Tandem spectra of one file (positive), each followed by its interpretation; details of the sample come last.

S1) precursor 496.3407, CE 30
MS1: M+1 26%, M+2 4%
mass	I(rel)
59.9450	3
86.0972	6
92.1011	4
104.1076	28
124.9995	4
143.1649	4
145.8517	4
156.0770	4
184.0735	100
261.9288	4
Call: lysophosphatidylcholine; LPC 16:0; C24H50NO7P; [M+H]+. Eluted at 1.6 min.

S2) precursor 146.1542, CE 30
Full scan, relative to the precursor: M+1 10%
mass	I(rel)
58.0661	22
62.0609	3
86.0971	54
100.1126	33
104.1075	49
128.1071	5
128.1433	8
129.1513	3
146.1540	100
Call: Ion C8H20NO+, likely [M+H]+ of C8H19NO; structure open. Eluted at 1.6 min.
Chance of each structure for C8H19NO [M+H]+: 0.31 N-ethyl-N-propylpropan-1-amine oxide, CCC[N+]([O-])(CC)CCC; 0.06 CCCC[N+](C)([O-])CCC (in silico); 0.63 something else

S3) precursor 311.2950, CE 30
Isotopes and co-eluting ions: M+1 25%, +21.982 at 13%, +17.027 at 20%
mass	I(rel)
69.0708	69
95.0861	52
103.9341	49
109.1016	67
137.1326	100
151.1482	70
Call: Ion formula C20H39O2+; adduct and structure open. Possibly formed in the source. Eluted at 1.6 min.

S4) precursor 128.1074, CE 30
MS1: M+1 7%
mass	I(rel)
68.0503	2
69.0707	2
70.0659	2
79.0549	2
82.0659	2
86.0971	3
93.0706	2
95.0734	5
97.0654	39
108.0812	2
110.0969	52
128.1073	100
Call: Ion C7H14NO+, likely [M+H]+ of C7H13NO; structure open. Eluted at 1.6 min.
Chance of each structure for C7H13NO [M+H]+: 0.21 5-methyliminohexan-2-one, CN=C(C)CCC(C)=O; 0.79 something else

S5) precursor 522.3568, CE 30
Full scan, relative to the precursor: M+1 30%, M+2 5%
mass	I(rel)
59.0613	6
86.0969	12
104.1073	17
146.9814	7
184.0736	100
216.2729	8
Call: Ion formula C26H53NO7P+; adduct and structure open. Eluted at 1.7 min.

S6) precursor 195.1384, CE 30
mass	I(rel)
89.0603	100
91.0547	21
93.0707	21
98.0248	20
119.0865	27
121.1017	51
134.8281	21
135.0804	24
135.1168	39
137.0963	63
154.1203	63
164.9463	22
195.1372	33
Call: Ion C12H19O2+, likely [M+H]+ of C12H18O2; structure open. Eluted at 1.7 min.
Chance of each structure for C12H18O2 [M+H]+: 0.10 C=C(C)C1CC=C(C)C(OC(C)=O)C1; 0.90 something else

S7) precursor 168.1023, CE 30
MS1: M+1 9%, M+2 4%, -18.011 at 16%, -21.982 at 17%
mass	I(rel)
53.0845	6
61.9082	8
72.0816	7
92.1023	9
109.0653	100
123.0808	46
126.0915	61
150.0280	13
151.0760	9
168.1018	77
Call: Ion C9H14NO2+, likely [M+H]+ of C9H13NO2; structure open. Eluted at 1.7 min.
Chance of each structure: 0.48 Azaspirodecanedione, O=C1CC2(CCCC2)CC(=O)N1 as [M+H]+; 0.12 p-Tolyl acetate, CC(=O)Oc1ccc(C)cc1 as [M+NH4]+; 0.04 o-Tolyl acetate, CC(=O)Oc1ccccc1C as [M+NH4]+; 0.36 something else

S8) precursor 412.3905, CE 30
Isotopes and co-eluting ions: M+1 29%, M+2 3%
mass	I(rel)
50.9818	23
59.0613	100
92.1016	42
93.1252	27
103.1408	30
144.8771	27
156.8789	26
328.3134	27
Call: Unassigned. Eluted at 1.7 min.

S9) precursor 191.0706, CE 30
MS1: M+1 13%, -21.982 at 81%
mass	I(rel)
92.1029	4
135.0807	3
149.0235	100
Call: Ion formula C11H11O3+; adduct and structure open. Eluted at 1.7 min.

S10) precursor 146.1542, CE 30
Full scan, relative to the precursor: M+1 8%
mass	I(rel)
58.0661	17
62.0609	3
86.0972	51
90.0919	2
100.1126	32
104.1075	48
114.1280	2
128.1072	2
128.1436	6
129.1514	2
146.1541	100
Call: Ion C8H20NO+, likely [M+H]+ of C8H19NO; structure open. Eluted at 1.7 min.
Chance of each structure for C8H19NO [M+H]+: 0.31 N-ethyl-N-propylpropan-1-amine oxide, CCC[N+]([O-])(CC)CCC; 0.06 CCCC[N+](C)([O-])CCC (in silico); 0.63 something else

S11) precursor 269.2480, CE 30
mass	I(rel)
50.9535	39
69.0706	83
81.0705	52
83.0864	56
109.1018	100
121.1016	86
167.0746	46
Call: Ion formula C17H33O2+; adduct and structure open. Eluted at 1.8 min.

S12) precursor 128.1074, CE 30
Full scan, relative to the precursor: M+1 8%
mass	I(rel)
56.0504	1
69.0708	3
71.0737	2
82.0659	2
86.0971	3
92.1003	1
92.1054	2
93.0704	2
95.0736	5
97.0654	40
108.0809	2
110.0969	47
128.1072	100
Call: Ion C7H14NO+, likely [M+H]+ of C7H13NO; structure open. Eluted at 1.8 min.
Chance of each structure for C7H13NO [M+H]+: 0.21 5-methyliminohexan-2-one, CN=C(C)CCC(C)=O; 0.79 something else

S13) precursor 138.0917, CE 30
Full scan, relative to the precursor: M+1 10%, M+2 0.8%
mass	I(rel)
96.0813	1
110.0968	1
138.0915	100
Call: Ion formula C8H12NO+; adduct and structure open. Eluted at 1.8 min.

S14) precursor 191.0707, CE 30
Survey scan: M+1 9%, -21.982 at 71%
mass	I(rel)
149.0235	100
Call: Ion formula C11H11O3+; adduct and structure open. Eluted at 1.8 min.
Chance of each structure for C11H12O4 [M+H-H2O]+: 0.40 2-propoxycarbonylbenzoic acid, CCCOC(=O)c1ccccc1C(=O)O; 0.60 something else

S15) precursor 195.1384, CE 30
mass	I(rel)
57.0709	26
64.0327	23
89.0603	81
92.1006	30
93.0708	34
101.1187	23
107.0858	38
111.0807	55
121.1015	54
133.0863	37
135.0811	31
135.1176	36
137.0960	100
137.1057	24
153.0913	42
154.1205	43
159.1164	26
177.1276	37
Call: Ion C12H19O2+, likely [M+H]+ of C12H18O2; structure open. Eluted at 1.9 min.
Chance of each structure for C12H18O2 [M+H]+: 0.10 C=C(C)C1CC=C(C)C(OC(C)=O)C1; 0.90 something else

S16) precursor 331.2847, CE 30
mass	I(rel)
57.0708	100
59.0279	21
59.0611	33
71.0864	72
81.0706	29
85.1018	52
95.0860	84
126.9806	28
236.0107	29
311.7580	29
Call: Ion formula C19H39O4+; adduct and structure open. Eluted at 1.9 min.

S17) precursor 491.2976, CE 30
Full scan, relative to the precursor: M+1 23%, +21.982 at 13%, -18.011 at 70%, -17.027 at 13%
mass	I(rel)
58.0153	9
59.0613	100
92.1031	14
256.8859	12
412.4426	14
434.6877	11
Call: Not annotated. Eluted at 1.9 min.

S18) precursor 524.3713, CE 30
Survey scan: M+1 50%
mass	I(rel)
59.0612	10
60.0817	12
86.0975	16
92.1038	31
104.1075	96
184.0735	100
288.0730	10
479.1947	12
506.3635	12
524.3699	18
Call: LPC 18:0, C26H54NO7P, [M+H]+; lysophosphatidylcholine by its class-specific fragments. Eluted at 1.9 min.

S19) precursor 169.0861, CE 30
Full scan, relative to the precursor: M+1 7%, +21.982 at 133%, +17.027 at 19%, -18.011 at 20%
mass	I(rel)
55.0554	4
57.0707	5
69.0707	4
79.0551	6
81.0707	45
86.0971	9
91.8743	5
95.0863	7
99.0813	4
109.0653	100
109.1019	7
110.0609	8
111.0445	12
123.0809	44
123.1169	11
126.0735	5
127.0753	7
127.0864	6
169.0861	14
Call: Ion formula C9H13O3+; adduct and structure open. Eluted at 2.0 min.

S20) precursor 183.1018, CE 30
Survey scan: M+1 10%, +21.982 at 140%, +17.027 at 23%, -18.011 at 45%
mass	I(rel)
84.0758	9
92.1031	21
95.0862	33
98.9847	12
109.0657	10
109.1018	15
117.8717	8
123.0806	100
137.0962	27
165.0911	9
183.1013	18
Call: Ion C10H15O3+, likely [M+H]+ of C10H14O3; structure open. Eluted at 2.0 min.

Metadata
Organism: Homo sapiens
Acquired on: Thermo Q Exactive Orbitrap
Strain: A375
Material: melanoma cells
Method: positive ion mode, C18 reversed phase
Extract: methanol
This injection: chromatography: Reversed phase; Phenomenex Kinetex C18 (30 x 2.1mm,1.7 um)
Dataset: Ranolazine induced metabolic rewiring improves melanoma responses to targeted therapy and immunotherapy - lipidomics
Accession: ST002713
